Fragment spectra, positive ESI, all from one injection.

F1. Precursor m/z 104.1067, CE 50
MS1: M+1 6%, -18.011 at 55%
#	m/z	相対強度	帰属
1	43.9982	3.0
2	45.0334	6.2	C2H5O+
3	56.9016	2.3
4	58.0650	5.5	C3H8N+ dimethyliminium
5	60.0807	20.2	C3H10N+ protonated trimethylamine
6	68.9884	2.4
7	104.1068	100.0	precursor
-> Best structure, with high confidence: Choline, C[N+](C)(C)CCO (C5H14NO, [M]+). Elutes at 4.7 min.
Candidates for C5H14NO [M]+, with the chance of each: Choline, C[N+](C)(C)CCO (0.92); something else (0.08)

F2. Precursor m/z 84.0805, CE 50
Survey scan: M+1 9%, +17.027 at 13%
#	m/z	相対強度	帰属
1	42.0338	100.0	C2H4N+
2	43.0541	26.6	C3H7+
3	84.0808	57.3	precursor
-> Ion formula C5H10N+; adduct and structure open. Possibly formed in the source. Elutes at 4.7 min.

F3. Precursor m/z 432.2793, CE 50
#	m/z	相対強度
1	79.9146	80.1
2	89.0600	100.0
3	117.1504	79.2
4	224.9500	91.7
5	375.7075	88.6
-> Not annotated. Elutes at 4.7 min.

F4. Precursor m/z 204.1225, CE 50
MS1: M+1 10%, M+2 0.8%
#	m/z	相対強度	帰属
1	60.0807	13.2	C3H10N+
2	85.0283	100.0	C4H5O2+
3	145.0495	7.6	C6H9O4+
4	204.1228	18.5	precursor
-> Ion formula C9H18NO4+; adduct and structure open. Likely class: Carboxylic acids and derivatives. Elutes at 4.7 min.

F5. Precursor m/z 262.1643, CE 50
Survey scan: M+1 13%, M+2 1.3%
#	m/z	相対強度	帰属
1	59.0493	12.0	C3H7O+
2	60.0808	9.1	C3H10N+
3	85.0283	100.0	C4H5O2+
4	103.0394	7.3	C4H7O3+
5	145.0494	4.1	C6H9O4+
6	262.1655	22.9	precursor
-> Lipid: CAR 5:0;O (C12H23NO5, [M+H]+). Only the carbons, unsaturation and extra oxygens of the chain are known. Elutes at 4.7 min.

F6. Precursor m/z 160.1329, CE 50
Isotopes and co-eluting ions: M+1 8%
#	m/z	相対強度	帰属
1	45.0334	5.4	C2H5O+
2	55.0541	32.7	C4H7+
3	57.0333	14.6	C3H5O+
4	59.0490	8.6	C3H7O+
5	60.0807	62.3	C3H10N+
6	73.0648	9.7	C4H9O+
7	83.0489	7.6	C5H7O+
8	101.0596	99.8	C5H9O2+
9	160.1331	100.0	precursor
-> Ion formula C8H18NO2+; adduct and structure open. Elutes at 4.7 min.

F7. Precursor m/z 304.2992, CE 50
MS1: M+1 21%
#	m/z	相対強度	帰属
1	58.0650	33.5	C3H8N+
2	91.0541	100.0	C7H7+
3	212.2367	24.4	C14H30N+
4	304.2994	57.3	precursor
-> Benzododecinium, CCCCCCCCCCCC[N+](C)(C)Cc1ccccc1 or a close isomer (C21H38N, [M]+). Elutes at 4.7 min.
Candidates for C21H38N [M]+, with the chance of each: Benzododecinium, CCCCCCCCCCCC[N+](C)(C)Cc1ccccc1 (0.97); something else (0.03)

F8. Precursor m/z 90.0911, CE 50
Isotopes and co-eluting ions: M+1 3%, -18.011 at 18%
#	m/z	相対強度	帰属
1	44.0495	45.6	C2H6N+
2	45.0335	13.8	C2H5O+
3	46.0651	6.5	C2H8N+
4	70.0652	7.4
5	72.0807	94.2	C4H10N+
6	90.0912	100.0	precursor
-> Ion C4H12NO+, likely [M+H]+ of C4H11NO; structure open. Likely class: Organonitrogen compounds. Elutes at 4.7 min.
Candidates for C4H11NO [M+H]+, with the chance of each: 2-(ethylamino)ethanol, CCNCCO (0.27); Dimethylethanolamine, CN(C)CCO (0.27); something else (0.46)

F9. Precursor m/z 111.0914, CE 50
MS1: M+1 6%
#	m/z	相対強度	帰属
1	67.9599	2.5
2	70.0651	16.2	C4H8N+
3	82.0524	3.4
4	83.0605	3.0	C4H7N2+
5	108.8842	2.3
6	111.0915	100.0	precursor
-> Ion formula C6H11N2+; adduct and structure open. Elutes at 4.7 min.

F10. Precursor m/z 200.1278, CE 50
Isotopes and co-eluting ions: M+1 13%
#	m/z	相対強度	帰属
1	107.0462	14.7
2	140.1078	27.3	C8H14NO+
3	182.1182	19.9	C10H16NO2+
4	192.9976	17.3
5	200.1276	100.0	precursor
-> Ion formula C10H18NO3+; adduct and structure open. Elutes at 4.7 min.
Candidates for C10H17NO3 [M+H]+, with the chance of each: 3-acetyl-5-butyl-4-hydroxypyrrolidin-2-one, CCCCC1NC(=O)C(C(C)=O)C1O (0.11); methyl 1-oxa-8-azaspiro[4.5]decane-2-carboxylate, COC(=O)C1CCC2(CCNCC2)O1 (0.05); something else (0.84)

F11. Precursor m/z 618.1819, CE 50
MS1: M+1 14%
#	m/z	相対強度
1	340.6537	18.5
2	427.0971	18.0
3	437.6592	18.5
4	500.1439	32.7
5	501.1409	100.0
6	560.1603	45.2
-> Not annotated. Elutes at 4.7 min.

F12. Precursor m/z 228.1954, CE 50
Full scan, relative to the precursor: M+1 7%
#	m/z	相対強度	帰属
1	67.0543	52.5	C5H7+
2	80.9536	28.3
3	81.0699	56.2	C6H9+
4	94.9199	26.3
5	95.0854	100.0	C7H11+
6	221.7957	30.2
-> Ion formula C13H26NO2+; adduct and structure open. Elutes at 4.7 min.

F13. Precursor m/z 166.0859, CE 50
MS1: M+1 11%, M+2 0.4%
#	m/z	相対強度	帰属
1	103.0541	9.4	C8H7+
2	120.0806	100.0	C8H10N+
-> Putatively Phenylalanine (C9H11NO2, [M+H]+): NC(Cc1ccccc1)C(=O)O. Elutes at 4.7 min.

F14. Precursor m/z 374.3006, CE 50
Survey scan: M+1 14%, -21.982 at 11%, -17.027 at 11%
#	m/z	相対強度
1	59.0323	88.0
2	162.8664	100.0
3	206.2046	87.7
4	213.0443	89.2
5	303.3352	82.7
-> Unknown. Elutes at 4.7 min.

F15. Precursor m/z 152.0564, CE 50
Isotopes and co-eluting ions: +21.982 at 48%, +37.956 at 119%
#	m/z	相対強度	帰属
1	110.0350	15.6	C4H4N3O+
2	122.0718	5.9
3	135.0299	28.9	C5H3N4O+
4	137.0945	9.8
5	152.0565	100.0	precursor
-> Ion formula C5H6N5O+; adduct and structure open. Elutes at 4.7 min.

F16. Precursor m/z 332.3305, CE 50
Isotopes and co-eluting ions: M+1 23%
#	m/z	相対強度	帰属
1	58.0650	37.0	C3H8N+
2	91.0541	100.0	C7H7+
3	240.2682	27.2	C16H34N+
4	332.3307	80.6	precursor
-> Benzyl-dimethyl-tetradecylammonium, CCCCCCCCCCCCCC[N+](C)(C)Cc1ccccc1 or a close isomer (C23H42N, [M]+). Elutes at 4.7 min.
Candidates for C23H42N [M]+, with the chance of each: Benzyl-dimethyl-tetradecylammonium, CCCCCCCCCCCCCC[N+](C)(C)Cc1ccccc1 (0.97); something else (0.03)

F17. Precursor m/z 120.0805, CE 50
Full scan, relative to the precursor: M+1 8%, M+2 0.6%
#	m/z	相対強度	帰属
1	91.0541	3.7	C7H7+
2	93.0697	7.5	C7H9+
3	102.0913	3.0
4	103.0541	35.2	C8H7+
5	120.0806	100.0	precursor
-> Ion formula C8H10N+; adduct and structure open. Possibly formed in the source. Elutes at 4.7 min.

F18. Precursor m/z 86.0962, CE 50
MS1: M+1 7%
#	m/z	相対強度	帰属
1	41.0386	17.0	C3H5+
2	42.0338	17.7	C2H4N+
3	43.0543	48.6	C3H7+
4	44.0494	75.6	C2H6N+
5	86.0962	100.0	precursor
-> Ion formula C5H12N+; adduct and structure open. Possibly formed in the source. Elutes at 4.7 min.

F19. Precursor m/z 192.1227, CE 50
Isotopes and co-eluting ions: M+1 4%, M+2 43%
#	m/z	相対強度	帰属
1	45.0334	30.4	C2H5O+
2	60.0808	28.7	C3H10N+
3	146.1185	20.4
4	192.1232	100.0	precursor
-> Ion formula C8H18NO4+; adduct and structure open. Elutes at 4.7 min.

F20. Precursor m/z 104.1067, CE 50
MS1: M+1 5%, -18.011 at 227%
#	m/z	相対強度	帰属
1	58.0650	4.7	C3H8N+
2	60.0808	15.1	C3H10N+
3	88.8706	2.9
4	94.1162	3.0
5	104.1068	100.0	precursor
-> Ion formula C5H14NO+; adduct and structure open. Likely class: Organonitrogen compounds. Elutes at 4.7 min.

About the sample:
Sample origin: Homo sapiens (uninfected)
Mass spectrometer: Thermo Orbitrap Exploris 240
Sample metadata: time: 12 h; material: red blood cells; treatment: vehicle (DMSO); health: uninfected; chromatography: HILIC; Atlantis Premier BEH Z-HILIC (100 x 2.1mm, 1.7um)
Project: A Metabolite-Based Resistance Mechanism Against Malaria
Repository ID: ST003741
